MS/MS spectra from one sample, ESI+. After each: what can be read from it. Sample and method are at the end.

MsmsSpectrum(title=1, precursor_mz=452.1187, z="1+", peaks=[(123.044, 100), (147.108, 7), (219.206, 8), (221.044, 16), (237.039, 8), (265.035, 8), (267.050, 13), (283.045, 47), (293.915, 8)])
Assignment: Assigned ions: 283.045 C12H11O8+, 123.044 C7H7O2+. C20H22NO11+ fits the precursor and fragments; [M+NH4]+ of C20H18O11. Structure not assigned. Retention time: 385 s.

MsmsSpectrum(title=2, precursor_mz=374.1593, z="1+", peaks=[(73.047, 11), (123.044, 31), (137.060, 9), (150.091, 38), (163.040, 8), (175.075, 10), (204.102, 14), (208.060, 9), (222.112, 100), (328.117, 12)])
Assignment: Fragments: 222.112 C12H16NO3+, 150.091 C9H12NO+, 123.044 C7H7O2+. Tentative composition C20H24NO6+. Retention time: 391 s.

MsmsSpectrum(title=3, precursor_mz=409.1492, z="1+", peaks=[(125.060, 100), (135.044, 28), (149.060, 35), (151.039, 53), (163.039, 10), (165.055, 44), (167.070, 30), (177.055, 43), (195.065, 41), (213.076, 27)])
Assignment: C20H25O9+; most likely C20H24O9 as [M+H]+. No structure assigned. Retention time: 383 s.
Ranked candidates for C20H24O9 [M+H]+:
- 8% COc1cc(C(=O)C(CO)Oc2ccc(C(O)C(O)CO)cc2OC)ccc1O (in silico)
- 3% COc1cc(C(O)C(CO)Oc2c(OC)cc(C(=O)CO)cc2OC)ccc1O
- 89% none of these

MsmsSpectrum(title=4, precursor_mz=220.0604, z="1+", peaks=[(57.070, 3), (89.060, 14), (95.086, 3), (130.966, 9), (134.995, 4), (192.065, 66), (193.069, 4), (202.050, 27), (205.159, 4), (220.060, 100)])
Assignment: Fragment formulas: 202.050 C11H8NO3+, 192.065 C10H10NO3+. C11H10NO4+; most likely C11H9NO4 as [M+H]+. No structure assigned. Retention time: 382 s.
Ranked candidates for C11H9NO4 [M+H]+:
- 32% 4-hydroxy-8-methoxyquinoline-2-carboxylic acid, COc1cccc2c(O)cc(C(=O)O)nc12
- 6% COc1cc(C(=O)O)nc2c(O)cccc12
- 6% 6-Methoxykynurenic acid, COc1ccc2[nH]c(C(=O)O)cc(=O)c2c1
- 3% 7-Methoxy-4-oxo-1,4-dihydroquinoline-2-carboxylic acid, COc1ccc2c(=O)cc(C(=O)O)[nH]c2c1
- 53% none of these

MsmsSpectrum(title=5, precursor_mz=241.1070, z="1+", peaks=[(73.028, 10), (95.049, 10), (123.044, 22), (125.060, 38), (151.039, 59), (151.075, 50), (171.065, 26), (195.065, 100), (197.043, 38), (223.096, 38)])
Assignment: Assigned ions: 195.065 C10H11O4+, 151.075 C9H11O2+, 151.039 C8H7O3+, 125.060 C7H9O2+. C12H17O5+; most likely C12H16O5 as [M+H]+. No structure assigned. Retention time: 441 s.

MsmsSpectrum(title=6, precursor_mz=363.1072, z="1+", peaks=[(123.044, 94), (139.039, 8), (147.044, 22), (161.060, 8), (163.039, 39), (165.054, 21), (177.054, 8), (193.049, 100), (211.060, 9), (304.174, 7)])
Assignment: Assigned ions: 193.049 C10H9O4+, 123.044 C7H7O2+. Composition C18H19O8+; not identified further. Retention time: 417 s.

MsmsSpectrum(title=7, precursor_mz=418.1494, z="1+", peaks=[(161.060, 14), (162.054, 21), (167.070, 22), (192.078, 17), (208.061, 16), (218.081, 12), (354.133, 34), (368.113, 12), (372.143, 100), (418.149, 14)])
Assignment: C21H24NO8+; most likely C21H23NO8 as [M+H]+. No structure assigned. Retention time: 411 s.

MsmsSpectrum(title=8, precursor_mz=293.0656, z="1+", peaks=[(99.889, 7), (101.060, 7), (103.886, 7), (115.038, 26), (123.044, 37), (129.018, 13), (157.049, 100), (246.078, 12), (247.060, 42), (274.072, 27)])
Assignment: Peaks explained: 247.060 C13H11O5+, 157.049 C7H9O4+. Composition C14H13O7+; not identified further. Retention time: 412 s.

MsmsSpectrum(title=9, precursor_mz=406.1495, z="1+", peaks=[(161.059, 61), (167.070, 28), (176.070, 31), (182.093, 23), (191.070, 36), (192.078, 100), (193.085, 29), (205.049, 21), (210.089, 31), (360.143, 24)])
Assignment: Main product ions: 191.070 C11H11O3+, 161.059 C10H9O2+. Composition C20H24NO8+; not identified further. Retention time: 413 s.

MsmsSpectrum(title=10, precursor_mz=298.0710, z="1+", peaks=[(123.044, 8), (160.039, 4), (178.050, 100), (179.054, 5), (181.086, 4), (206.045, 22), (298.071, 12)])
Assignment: Fragments: 206.045 C10H8NO4+, 178.050 C9H8NO3+, 160.039 C9H6NO2+, 123.044 C7H7O2+. C16H12NO5+; most likely C16H11NO5 as [M+H]+. No structure assigned. Retention time: 383 s.
Ranked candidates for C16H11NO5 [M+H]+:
- 43% O=C(c1ccc(O)c(O)c1)c1nccc2cc(O)c(O)cc12
- 19% N#CC(=Cc1ccc(O)c(O)c1)C(=O)c1ccc(O)c(O)c1
- 38% none of these

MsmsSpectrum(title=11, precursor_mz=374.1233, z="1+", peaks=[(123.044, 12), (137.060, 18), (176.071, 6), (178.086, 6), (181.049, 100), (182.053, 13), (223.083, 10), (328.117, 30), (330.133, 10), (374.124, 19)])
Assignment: Assigned ions: 328.117 C18H18NO5+, 181.049 C9H9O4+, 137.060 C8H9O2+, 123.044 C7H7O2+. C19H20NO7+; most likely C19H19NO7 as [M+H]+. No structure assigned. Retention time: 440 s.

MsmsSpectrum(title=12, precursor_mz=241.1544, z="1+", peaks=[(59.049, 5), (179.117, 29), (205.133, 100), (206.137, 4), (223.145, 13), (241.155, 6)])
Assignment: Main product ions: 223.145 C12H19N2O2+, 205.133 C12H17N2O+, 179.117 C10H15N2O+, 59.049 C3H7O+. C12H21N2O3+; most likely C12H20N2O3 as [M+H]+. No structure assigned. Retention time: 411 s.
Ranked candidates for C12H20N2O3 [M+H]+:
- 17% CCC(C)(O)c1cnc(CC(C)C)c(=O)n1O
- 83% none of these

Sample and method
Organisms in the study include: Aspergillaceae sp., Meruliaceae sp.
Instrument: Q Exactive Plus
Preparation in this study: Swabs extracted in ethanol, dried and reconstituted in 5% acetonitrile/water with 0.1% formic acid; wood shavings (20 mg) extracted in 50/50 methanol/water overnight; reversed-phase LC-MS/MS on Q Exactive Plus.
Sample metadata: material: unwetted wood shavings; extract: 50/50 methanol/water
Study: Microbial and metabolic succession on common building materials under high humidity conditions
Tags: metabolomics, built environment, wood
MassIVE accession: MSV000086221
